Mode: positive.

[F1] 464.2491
73.0289, 10.0 [C3H5O2+]
85.0288, 27.9 [C4H5O2+]
93.0702, 84.1 [C7H9+]
95.0858, 11.0 [C7H11+]
97.0287, 23.3 [C5H5O2+]
107.0857, 51.3 [C8H11+]
115.0391, 32.0 [C5H7O3+]
133.0493, 36.0 [C5H9O4+]
135.1167, 100.0 [C10H15+]
145.0494, 23.5 [C6H9O4+]
Result: C21H34O10, [M+NH4]+: CC1(C)C2CC=C(COC3OC(COC4OCC(O)(CO)C4O)C(O)C(O)C3O)C1C2 or an isomer (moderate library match). Alternative with the same formula: [(1S,5R)-6,6-Dimethylbicyclo[3.1.1]hept-2-en-2-yl]methyl 6-O-alpha-L-arabinopyranosyl-beta-D-glucopyranoside (CC1(C)C2CC=C(COC3OC(COC4OCC(O)C(O)C4O)C(O)C(O)C3O)C1C2). Compound class: Lipids and lipid-like molecules / Prenol lipids. Retention time: 5.1 min.

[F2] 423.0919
273.0387, 97.9 [C14H9O6+]
299.0547, 10.1 [C16H11O6+]
303.0493, 100.0 [C15H11O7+]
327.0492, 66.4 [C17H11O7+]
339.0499, 23.3 [C18H11O7+]
351.0493, 20.6 [C19H11O7+]
357.0598, 21.2 [C18H13O8+]
369.0596, 33.2 [C19H13O8+]
387.0705, 28.1 [C19H15O9+]
405.0804, 11.3 [C19H17O10+]
Result: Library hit: Mangiferin; C19H18O11; [M+H]+; O=c1c2cc(O)c(O)cc2oc2cc(O)c(C3OC(CO)C(O)C(O)C3O)c(O)c12. Compound class: Organoheterocyclic compounds / Benzopyrans. Retention time: 5.2 min.

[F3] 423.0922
273.0386, 100.0 [C14H9O6+]
299.0543, 9.0 [C16H11O6+]
303.0491, 75.8 [C15H11O7+]
313.0688, 10.4
327.0492, 61.7 [C17H11O7+]
339.0492, 22.3 [C18H11O7+]
351.0496, 15.6 [C19H11O7+]
357.0584, 16.7
369.0594, 28.9 [C19H13O8+]
387.0692, 26.3
Result: Putatively Mangiferin (C19H18O11, [M+H]+): O=c1c2cc(O)c(O)cc2oc2cc(O)c(C3OC(CO)C(O)C(O)C3O)c(O)c12. Belongs to Benzopyrans. Retention time: 5.1 min.

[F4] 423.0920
273.0388, 100.0 [C14H9O6+]
299.0544, 10.8 [C16H11O6+]
303.0495, 95.1 [C15H11O7+]
327.0492, 68.9 [C17H11O7+]
339.0494, 24.5 [C18H11O7+]
351.0495, 15.6 [C19H11O7+]
357.0600, 21.0 [C18H13O8+]
369.0597, 38.4 [C19H13O8+]
387.0699, 28.0 [C19H15O9+]
405.0799, 9.8
Result: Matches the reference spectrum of Mangiferin. Formula C19H18O11, ion [M+H]+, structure O=c1c2cc(O)c(O)cc2oc2cc(O)c(C3OC(CO)C(O)C(O)C3O)c(O)c12. Class: Organoheterocyclic compounds / Benzopyrans. Retention time: 5.1 min.

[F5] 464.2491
79.0547, 46.0 [C6H7+]
85.0288, 44.8 [C4H5O2+]
93.0702, 100.0 [C7H9+]
97.0286, 19.5 [C5H5O2+]
107.0857, 36.9 [C8H11+]
115.0391, 18.6 [C5H7O3+]
127.0389, 18.4 [C6H7O3+]
133.0494, 27.3 [C5H9O4+]
135.1167, 62.6 [C10H15+]
145.0493, 29.0 [C6H9O4+]
Result: CC1(C)C2CC=C(COC3OC(COC4OCC(O)(CO)C4O)C(O)C(O)C3O)C1C2 or a close isomer (C21H34O10, [M+NH4]+). Likely class: Prenol lipids. Retention time: 5.2 min.
Candidates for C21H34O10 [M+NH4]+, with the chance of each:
  9% CC1(C)C2CC=C(COC3OC(COC4OC(CO)C(O)C4O)C(O)C(O)C3O)C1C2
  9% CC1(C)C2CC=C(COC3OC(COC4OCC(O)(CO)C4O)C(O)C(O)C3O)C1C2
  8% CC1(C)C2C=C(COC3OC(COC4OCC(O)(CO)C4O)C(O)C(O)C3O)CC1C2
  5% CC1(C)C2CC=C(COC3OC(COC4OCC(O)C(O)C4O)C(O)C(O)C3O)C1C2
  69% something else

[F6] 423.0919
273.0387, 100.0 [C14H9O6+]
285.0387, 9.7 [C15H9O6+]
299.0544, 11.6 [C16H11O6+]
303.0493, 89.0 [C15H11O7+]
327.0493, 71.3 [C17H11O7+]
339.0486, 23.1
351.0494, 18.9 [C19H11O7+]
357.0597, 15.9 [C18H13O8+]
369.0605, 29.7 [C19H13O8+]
387.0702, 28.3 [C19H15O9+]
Result: Neutral formula C19H18O11 ([M+H]+); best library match Mangiferin, SMILES O=c1c2cc(O)c(O)cc2oc2cc(O)c(C3OC(CO)C(O)C(O)C3O)c(O)c12. Class: Benzopyrans. Retention time: 5.2 min.

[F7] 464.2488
73.0290, 15.3 [C3H5O2+]
85.0288, 41.7 [C4H5O2+]
93.0701, 100.0 [C7H9+]
97.0288, 18.6 [C5H5O2+]
107.0855, 30.8 [C8H11+]
115.0391, 16.1 [C5H7O3+]
127.0390, 18.9 [C6H7O3+]
133.0494, 25.9 [C5H9O4+]
135.1167, 80.0 [C10H15+]
145.0494, 28.3 [C6H9O4+]
Result: CC1(C)C2CC=C(COC3OC(COC4OCC(O)(CO)C4O)C(O)C(O)C3O)C1C2 or a close isomer (C21H34O10, [M+NH4]+). Likely class: Prenol lipids. Retention time: 5.2 min.
Candidates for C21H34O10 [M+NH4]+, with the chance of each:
  9% CC1(C)C2CC=C(COC3OC(COC4OC(CO)C(O)C4O)C(O)C(O)C3O)C1C2
  9% CC1(C)C2CC=C(COC3OC(COC4OCC(O)(CO)C4O)C(O)C(O)C3O)C1C2
  8% CC1(C)C2C=C(COC3OC(COC4OCC(O)(CO)C4O)C(O)C(O)C3O)CC1C2
  5% CC1(C)C2CC=C(COC3OC(COC4OCC(O)C(O)C4O)C(O)C(O)C3O)C1C2
  69% something else

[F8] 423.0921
273.0388, 100.0 [C14H9O6+]
299.0545, 8.8 [C16H11O6+]
303.0493, 81.2 [C15H11O7+]
327.0492, 64.2 [C17H11O7+]
339.0492, 22.0 [C18H11O7+]
351.0480, 17.4
357.0601, 17.7 [C18H13O8+]
369.0598, 31.4 [C19H13O8+]
387.0703, 28.1 [C19H15O9+]
405.0806, 10.4 [C19H17O10+]
Result: Level 2: Mangiferin | C19H18O11 | [M+H]+ | O=c1c2cc(O)c(O)cc2oc2cc(O)c(C3OC(CO)C(O)C(O)C3O)c(O)c12. (Benzopyrans). Retention time: 5.1 min.

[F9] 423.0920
273.0388, 100.0 [C14H9O6+]
299.0547, 11.8 [C16H11O6+]
303.0494, 84.3 [C15H11O7+]
327.0491, 63.3 [C17H11O7+]
339.0493, 23.6 [C18H11O7+]
351.0482, 14.8
357.0597, 23.5 [C18H13O8+]
369.0592, 32.9 [C19H13O8+]
387.0700, 28.1 [C19H15O9+]
405.0797, 11.5
Result: C19H18O11, seen as [M+H]+. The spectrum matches Mangiferin, O=c1c2cc(O)c(O)cc2oc2cc(O)c(C3OC(CO)C(O)C(O)C3O)c(O)c12 (MSI level 2). Belongs to Organoheterocyclic compounds > Benzopyrans. Retention time: 5.0 min.

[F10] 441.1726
153.0181, 1.5 [C7H5O4+]
193.1198, 1.3 [C10H18NaO2+]
289.0522, 1.6 [C9H14NaO9+]
355.1729, 3.7 [C16H28NaO7+]
397.1824, 28.4 [C18H30NaO8+]
441.1725, 100.0 [C19H30NaO10+ (precursor)]
Result: Ion C19H30NaO10+, likely [M+Na]+ of C19H30O10; structure open. Retention time: 5.1 min.

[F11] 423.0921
273.0387, 100.0 [C14H9O6+]
299.0546, 14.3 [C16H11O6+]
303.0493, 90.5 [C15H11O7+]
327.0492, 77.1 [C17H11O7+]
339.0490, 23.2 [C18H11O7+]
351.0492, 15.7 [C19H11O7+]
357.0606, 20.2 [C18H13O8+]
369.0595, 37.3 [C19H13O8+]
387.0699, 28.3 [C19H15O9+]
405.0822, 9.7 [C19H17O10+]
Result: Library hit: Mangiferin; C19H18O11; [M+H]+; O=c1c2cc(O)c(O)cc2oc2cc(O)c(C3OC(CO)C(O)C(O)C3O)c(O)c12. Class: Organoheterocyclic compounds > Benzopyrans. Retention time: 5.3 min.

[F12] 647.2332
121.0283, 42.4 [C7H5O2+]
151.0752, 18.3 [C9H11O2+]
161.0958, 91.9 [C11H13O+]
207.1012, 67.4 [C12H15O3+]
209.0442, 69.4 [C10H9O5+]
225.1118, 19.0 [C12H17O4+]
261.0759, 17.5 [C14H13O5+]
273.0753, 13.5 [C15H13O5+]
285.0752, 100.0 [C16H13O5+]
327.0860, 22.0 [C18H15O6+]
Result: Ion C32H39O14+, likely [M+H]+ of C32H38O14; structure open. Retention time: 5.2 min.

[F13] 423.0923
273.0389, 100.0 [C14H9O6+]
299.0544, 9.7 [C16H11O6+]
303.0492, 84.6 [C15H11O7+]
327.0492, 59.9 [C17H11O7+]
339.0490, 24.8 [C18H11O7+]
351.0493, 16.1 [C19H11O7+]
357.0601, 19.2 [C18H13O8+]
369.0592, 29.4 [C19H13O8+]
387.0703, 26.4 [C19H15O9+]
405.0808, 9.6 [C19H17O10+]
Result: Level 2: Mangiferin | C19H18O11 | [M+H]+ | C(O)C1OC(c2c(O)cc3oc4cc(O)c(O)cc4c(=O)c3c2O)C(O)C(O)C1O. Belongs to Organoheterocyclic compounds > Benzopyrans. Retention time: 5.1 min.

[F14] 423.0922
273.0388, 100.0 [C14H9O6+]
285.0402, 10.4 [C15H9O6+]
299.0559, 11.6 [C16H11O6+]
303.0495, 92.8 [C15H11O7+]
327.0492, 67.3 [C17H11O7+]
339.0488, 18.1 [C18H11O7+]
351.0495, 19.0 [C19H11O7+]
357.0604, 18.3 [C18H13O8+]
369.0593, 33.5 [C19H13O8+]
387.0698, 31.2 [C19H15O9+]
Result: Putatively Mangiferin (C19H18O11, [M+H]+): O=c1c2cc(O)c(O)cc2oc2cc(O)c(C3OC(CO)C(O)C(O)C3O)c(O)c12. Compound class: Organoheterocyclic compounds / Benzopyrans. Retention time: 5.0 min.

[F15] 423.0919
273.0387, 100.0 [C14H9O6+]
303.0492, 87.4 [C15H11O7+]
313.0698, 10.0 [C17H13O6+]
327.0492, 75.9 [C17H11O7+]
339.0481, 21.5
351.0490, 22.5 [C19H11O7+]
357.0598, 18.3 [C18H13O8+]
369.0596, 36.2 [C19H13O8+]
387.0707, 25.5 [C19H15O9+]
405.0833, 11.2
Result: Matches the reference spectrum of Mangiferin. Formula C19H18O11, ion [M+H]+, structure O=c1c2cc(O)c(O)cc2oc2cc(O)c(C3OC(CO)C(O)C(O)C3O)c(O)c12. Compound class: Organoheterocyclic compounds / Benzopyrans. Retention time: 5.2 min.

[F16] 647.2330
121.0285, 55.8 [C7H5O2+]
137.0957, 28.5 [C9H13O+]
161.0956, 82.5 [C11H13O+]
165.0908, 83.6 [C10H13O2+]
179.1060, 14.4 [C11H15O2+]
189.0907, 19.1 [C12H13O2+]
207.1013, 54.0 [C12H15O3+]
209.0439, 78.5 [C10H9O5+]
285.0750, 100.0 [C16H13O5+]
387.1647, 17.0 [C18H27O9+]
Result: Ion C32H39O14+, likely [M+H]+ of C32H38O14; structure open. Retention time: 5.2 min.

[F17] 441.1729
153.0182, 2.0 [C7H5O4+]
289.0525, 1.4 [C9H14NaO9+]
355.1724, 3.6 [C16H28NaO7+]
397.1824, 30.7 [C18H30NaO8+]
441.1731, 100.0 [C19H30NaO10+ (precursor)]
Result: Ion C19H30NaO10+, likely [M+Na]+ of C19H30O10; structure open. Retention time: 5.2 min.

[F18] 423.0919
273.0387, 100.0 [C14H9O6+]
285.0390, 8.4 [C15H9O6+]
299.0546, 10.7 [C16H11O6+]
303.0494, 81.6 [C15H11O7+]
327.0492, 63.8 [C17H11O7+]
339.0492, 21.8 [C18H11O7+]
351.0478, 17.0
357.0593, 15.8 [C18H13O8+]
369.0596, 27.5 [C19H13O8+]
387.0690, 23.9
Result: C19H18O11, seen as [M+H]+. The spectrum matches Mangiferin, O=c1c2cc(O)c(O)cc2oc2cc(O)c(C3OC(CO)C(O)C(O)C3O)c(O)c12 (MSI level 2). (Benzopyrans). Retention time: 5.2 min.

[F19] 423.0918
273.0388, 100.0 [C14H9O6+]
299.0528, 9.6
303.0492, 80.4 [C15H11O7+]
327.0495, 60.1 [C17H11O7+]
339.0490, 22.1 [C18H11O7+]
351.0493, 16.6 [C19H11O7+]
357.0594, 17.6 [C18H13O8+]
369.0599, 33.8 [C19H13O8+]
387.0704, 22.7 [C19H15O9+]
405.0807, 8.0 [C19H17O10+]
Result: Neutral formula C19H18O11 ([M+H]+); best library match Mangiferin, SMILES O=c1c2cc(O)c(O)cc2oc2cc(O)c(C3OC(CO)C(O)C(O)C3O)c(O)c12. Class: Benzopyrans. Retention time: 5.2 min.

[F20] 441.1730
153.0183, 4.5 [C7H5O4+]
193.1194, 1.5 [C10H18NaO2+]
271.0587, 1.8
355.1716, 3.0 [C16H28NaO7+]
397.1823, 27.0 [C18H30NaO8+]
397.2298, 1.8
441.1721, 100.0 [C19H30NaO10+ (precursor)]
Result: Ion C19H30NaO10+, likely [M+Na]+ of C19H30O10; structure open. Retention time: 5.2 min.

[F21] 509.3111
109.1014, 6.2 [C8H13+]
195.0649, 6.5 [C10H11O4+]
223.0959, 6.9 [C12H15O4+]
317.1747, 18.4 [C19H25O4+]
333.1699, 15.8 [C19H25O5+]
335.1840, 15.5
365.1961, 11.7 [C20H29O6+]
473.2902, 10.5 [C28H41O6+]
491.2991, 100.0 [C28H43O7+]
509.3114, 21.4 [C28H45O8+ (precursor)]
Result: Level 4: C28H44O8 | [M+H]+. Retention time: 5.3 min.

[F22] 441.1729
153.0182, 1.8 [C7H5O4+]
289.0525, 1.5 [C9H14NaO9+]
355.1722, 3.3 [C16H28NaO7+]
397.1826, 27.2 [C18H30NaO8+]
441.1726, 100.0 [C19H30NaO10+ (precursor)]
Result: Ion C19H30NaO10+, likely [M+Na]+ of C19H30O10; structure open. Retention time: 5.2 min.

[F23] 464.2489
81.0707, 11.9
85.0289, 16.3 [C4H5O2+]
93.0701, 58.5 [C7H9+]
97.0290, 12.5 [C5H5O2+]
107.0856, 73.8 [C8H11+]
115.0395, 16.1 [C5H7O3+]
133.0494, 21.8 [C5H9O4+]
135.1166, 100.0 [C10H15+]
145.0498, 13.8 [C6H9O4+]
163.0597, 7.5 [C6H11O5+]
Result: C21H34O10, [M+NH4]+: CC1(C)C2CC=C(COC3OC(COC4OCC(O)(CO)C4O)C(O)C(O)C3O)C1C2 or an isomer (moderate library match). The isomer [(1S,5R)-6,6-Dimethylbicyclo[3.1.1]hept-2-en-2-yl]methyl 6-O-alpha-L-arabinopyranosyl-beta-D-glucopyranoside (CC1(C)C2CC=C(COC3OC(COC4OCC(O)C(O)C4O)C(O)C(O)C3O)C1C2) fits about as well. Class: Prenol lipids. Retention time: 5.0 min.

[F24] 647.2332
121.0284, 47.6 [C7H5O2+]
137.0958, 33.3 [C9H13O+]
161.0957, 79.7 [C11H13O+]
165.0908, 100.0 [C10H13O2+]
189.0905, 27.8 [C12H13O2+]
207.1011, 54.4 [C12H15O3+]
209.0440, 75.4 [C10H9O5+]
285.0751, 97.5 [C16H13O5+]
327.0853, 15.7 [C18H15O6+]
387.1638, 24.4 [C18H27O9+]
Result: Ion C32H39O14+, likely [M+H]+ of C32H38O14; structure open. Retention time: 5.2 min.

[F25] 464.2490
79.0547, 47.3 [C6H7+]
85.0288, 39.0 [C4H5O2+]
93.0702, 100.0 [C7H9+]
97.0286, 20.0 [C5H5O2+]
107.0857, 34.9 [C8H11+]
115.0390, 15.0 [C5H7O3+]
127.0389, 18.4 [C6H7O3+]
133.0494, 27.7 [C5H9O4+]
135.1167, 53.1 [C10H15+]
145.0493, 25.5 [C6H9O4+]
Result: C21H34O10, [M+NH4]+: OC1C(OCC2OC(OCC3=CCC4CC3C4(C)C)C(O)C(O)C2O)OCC1(O)CO or an isomer (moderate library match). Ambiguous: [(1S,5R)-6,6-Dimethylbicyclo[3.1.1]hept-2-en-2-yl]methyl 6-O-alpha-L-arabinopyranosyl-beta-D-glucopyranoside (CC1(C)C2CC=C(COC3OC(COC4OCC(O)C(O)C4O)C(O)C(O)C3O)C1C2) fits too. Belongs to Prenol lipids. Retention time: 5.2 min.

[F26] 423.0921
261.0389, 7.6 [C13H9O6+]
273.0389, 100.0 [C14H9O6+]
303.0492, 88.6 [C15H11O7+]
327.0491, 65.5 [C17H11O7+]
339.0496, 23.6 [C18H11O7+]
351.0487, 19.0 [C19H11O7+]
357.0609, 17.5 [C18H13O8+]
369.0596, 30.7 [C19H13O8+]
387.0708, 29.5 [C19H15O9+]
405.0812, 15.9 [C19H17O10+]
Result: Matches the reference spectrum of Mangiferin. Formula C19H18O11, ion [M+H]+, structure O=c1c2cc(O)c(O)cc2oc2cc(O)c(C3OC(CO)C(O)C(O)C3O)c(O)c12. Belongs to Organoheterocyclic compounds / Benzopyrans. Retention time: 5.3 min.

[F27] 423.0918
273.0387, 100.0 [C14H9O6+]
285.0396, 8.9 [C15H9O6+]
299.0547, 10.6 [C16H11O6+]
303.0492, 89.2 [C15H11O7+]
327.0491, 66.6 [C17H11O7+]
339.0489, 20.8 [C18H11O7+]
351.0493, 14.4 [C19H11O7+]
357.0600, 18.3 [C18H13O8+]
369.0599, 25.8 [C19H13O8+]
387.0705, 25.7 [C19H15O9+]
Result: Mangiferin, C19H18O11, [M+H]+, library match (level 2). SMILES O=c1c2cc(O)c(O)cc2oc2cc(O)c(C3OC(CO)C(O)C(O)C3O)c(O)c12. (Organoheterocyclic compounds > Benzopyrans). Retention time: 5.1 min.

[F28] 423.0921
273.0386, 100.0 [C14H9O6+]
285.0387, 9.6 [C15H9O6+]
303.0491, 90.5 [C15H11O7+]
327.0490, 64.6 [C17H11O7+]
339.0496, 20.5 [C18H11O7+]
351.0489, 18.6 [C19H11O7+]
357.0589, 19.8
369.0587, 35.8
387.0696, 23.8 [C19H15O9+]
405.0784, 12.0
Result: [M+H]+ of Mangiferin (C19H18O11); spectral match. O=c1c2cc(O)c(O)cc2oc2cc(O)c(C3OC(CO)C(O)C(O)C3O)c(O)c12. (Organoheterocyclic compounds / Benzopyrans). Retention time: 5.3 min.

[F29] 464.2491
85.0287, 35.3 [C4H5O2+]
87.0443, 33.7 [C4H7O2+]
93.0702, 100.0 [C7H9+]
97.0287, 44.3 [C5H5O2+]
107.0856, 37.7 [C8H11+]
115.0390, 87.2 [C5H7O3+]
133.0493, 94.5 [C5H9O4+]
135.1166, 98.1 [C10H15+]
145.0497, 20.8 [C6H9O4+]
150.0766, 25.5 [C5H12NO4+]
Result: Ion formula C21H38NO10+; adduct and structure open. Likely class: Prenol lipids. Retention time: 5.3 min.

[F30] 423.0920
273.0387, 100.0 [C14H9O6+]
285.0386, 11.4 [C15H9O6+]
299.0545, 10.7 [C16H11O6+]
303.0494, 76.2 [C15H11O7+]
327.0492, 64.5 [C17H11O7+]
339.0492, 24.8 [C18H11O7+]
351.0493, 17.0 [C19H11O7+]
357.0596, 19.9 [C18H13O8+]
369.0592, 24.8 [C19H13O8+]
387.0697, 30.8 [C19H15O9+]
Result: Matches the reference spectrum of Mangiferin. Formula C19H18O11, ion [M+H]+, structure O=c1c2cc(O)c(O)cc2oc2cc(O)c(C3OC(CO)C(O)C(O)C3O)c(O)c12. Class: Benzopyrans. Retention time: 5.2 min.

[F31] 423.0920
273.0388, 100.0 [C14H9O6+]
299.0543, 8.4 [C16H11O6+]
303.0493, 84.5 [C15H11O7+]
327.0491, 64.7 [C17H11O7+]
339.0500, 20.8 [C18H11O7+]
351.0486, 16.5 [C19H11O7+]
357.0587, 17.0
369.0595, 36.2 [C19H13O8+]
387.0700, 23.6 [C19H15O9+]
405.0779, 10.4
Result: C19H18O11, seen as [M+H]+. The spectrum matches Mangiferin, O=c1c2cc(O)c(O)cc2oc2cc(O)c(C3OC(CO)C(O)C(O)C3O)c(O)c12 (MSI level 2). Belongs to Organoheterocyclic compounds > Benzopyrans. Retention time: 5.1 min.

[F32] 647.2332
121.0284, 33.6 [C7H5O2+]
137.0960, 32.4 [C9H13O+]
161.0958, 76.7 [C11H13O+]
165.0907, 97.2 [C10H13O2+]
189.0904, 26.6 [C12H13O2+]
207.1012, 38.0 [C12H15O3+]
209.0441, 73.5 [C10H9O5+]
285.0750, 100.0 [C16H13O5+]
327.0851, 13.2 [C18H15O6+]
387.1635, 18.8 [C18H27O9+]
Result: Ion C32H39O14+, likely [M+H]+ of C32H38O14; structure open. Retention time: 5.2 min.

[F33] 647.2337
121.0285, 40.2 [C7H5O2+]
151.0751, 14.8 [C9H11O2+]
161.0958, 96.2 [C11H13O+]
207.1012, 76.1 [C12H15O3+]
209.0440, 62.0 [C10H9O5+]
225.1118, 18.9 [C12H17O4+]
273.0741, 14.4
285.0752, 100.0 [C16H13O5+]
327.0861, 18.3 [C18H15O6+]
387.1646, 14.8 [C18H27O9+]
Result: Ion C32H39O14+, likely [M+H]+ of C32H38O14; structure open. Retention time: 5.1 min.

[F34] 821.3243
166.0869, 8.2 [C9H12NO2+]
204.0656, 28.4 [C11H10NO3+]
243.1125, 7.4 [C14H15N2O2+]
285.1225, 61.3 [C16H17N2O3+]
301.1206, 8.6
303.1330, 100.0 [C16H19N2O4+]
357.1432, 16.9 [C19H21N2O5+]
547.6258, 5.3
627.2428, 12.3
745.4976, 6.7
Result: Ion C41H49N4O14+, likely [M+H]+ of C41H48N4O14; structure open. Likely class: Tetrapyrroles and derivatives. Retention time: 5.3 min.
Candidates, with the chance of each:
  10% COC(=O)C1C(=O)c2c([nH]c(Cc3[nH]c(C=O)c(C)c3CCOC3OC(CO)C(O)C(O)C3O)c2C)C1c1[nH]c(C=C2NC(=O)C(C3CO3)=C2C)c(C)c1CCC(=O)O as [M+H]+ (in silico)
  4% Ep-PxB-2, COC(=O)C1C(=O)c2c([nH]c(Cc3[nH]c(C=O)c(C)c3CCOC3OC(CO)C(O)C(O)C3O)c2C)C1c1[nH]c(C=C2NC(=O)C(C(O)CO)=C2C)c(C)c1CCC(=O)O as [M+H-H2O]+
  3% COC(=O)C1C(=O)c2c([nH]c(Cc3[nH]c(C=O)c(C)c3CCOC3OC(CO)C=C(O)C3O)c2C)C1c1[nH]c(C=C2NC(=O)C(C(O)CO)=C2C)c(C)c1CCC(=O)O as [M+H]+ (in silico)
  83% something else

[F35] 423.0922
273.0386, 100.0 [C14H9O6+]
285.0373, 10.7
299.0515, 10.8
303.0492, 82.1 [C15H11O7+]
327.0490, 70.6 [C17H11O7+]
339.0487, 16.7 [C18H11O7+]
351.0489, 16.5 [C19H11O7+]
357.0598, 20.7 [C18H13O8+]
369.0593, 29.2 [C19H13O8+]
387.0697, 28.2 [C19H15O9+]
Result: Mangiferin, C19H18O11, [M+H]+, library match (level 2). SMILES O=c1c2cc(O)c(O)cc2oc2cc(O)c(C3OC(CO)C(O)C(O)C3O)c(O)c12. (Organoheterocyclic compounds > Benzopyrans). Retention time: 5.3 min.

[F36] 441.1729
289.0523, 2.1 [C9H14NaO9+]
355.1712, 3.1
397.1825, 26.9 [C18H30NaO8+]
441.1723, 100.0 [C19H30NaO10+ (precursor)]
Result: Ion C19H30NaO10+, likely [M+Na]+ of C19H30O10; structure open. Retention time: 5.1 min.

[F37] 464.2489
73.0290, 17.8 [C3H5O2+]
79.0547, 40.9 [C6H7+]
85.0288, 38.9 [C4H5O2+]
93.0702, 100.0 [C7H9+]
97.0286, 24.6 [C5H5O2+]
107.0857, 38.0 [C8H11+]
115.0391, 19.7 [C5H7O3+]
133.0493, 32.8 [C5H9O4+]
135.1167, 63.6 [C10H15+]
145.0492, 28.9 [C6H9O4+]
Result: CC1(C)C2CC=C(COC3OC(COC4OCC(O)(CO)C4O)C(O)C(O)C3O)C1C2 or a close isomer (C21H34O10, [M+NH4]+). Likely class: Prenol lipids. Retention time: 5.2 min.
Candidates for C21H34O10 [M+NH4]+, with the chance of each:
  9% CC1(C)C2CC=C(COC3OC(COC4OC(CO)C(O)C4O)C(O)C(O)C3O)C1C2
  9% CC1(C)C2CC=C(COC3OC(COC4OCC(O)(CO)C4O)C(O)C(O)C3O)C1C2
  8% CC1(C)C2C=C(COC3OC(COC4OCC(O)(CO)C4O)C(O)C(O)C3O)CC1C2
  5% CC1(C)C2CC=C(COC3OC(COC4OCC(O)C(O)C4O)C(O)C(O)C3O)C1C2
  69% something else

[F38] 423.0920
273.0388, 100.0 [C14H9O6+]
285.0383, 10.1
303.0494, 82.9 [C15H11O7+]
327.0492, 61.7 [C17H11O7+]
339.0487, 21.4 [C18H11O7+]
351.0494, 21.3 [C19H11O7+]
357.0594, 19.1 [C18H13O8+]
369.0603, 33.2 [C19H13O8+]
387.0706, 29.6 [C19H15O9+]
405.0819, 11.9 [C19H17O10+]
Result: [M+H]+ of Mangiferin (C19H18O11); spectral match. c1(O)cc2c(=O)c3c(O)c(C4OC(CO)C(O)C(O)C4O)c(O)cc3oc2cc1O. Belongs to Organoheterocyclic compounds > Benzopyrans. Retention time: 5.0 min.

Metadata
Species: Mangifera indica
MS platform: Orbitrap Fusion
This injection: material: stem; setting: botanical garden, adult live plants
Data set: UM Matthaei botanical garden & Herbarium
Keywords: Plant peptides
Accession: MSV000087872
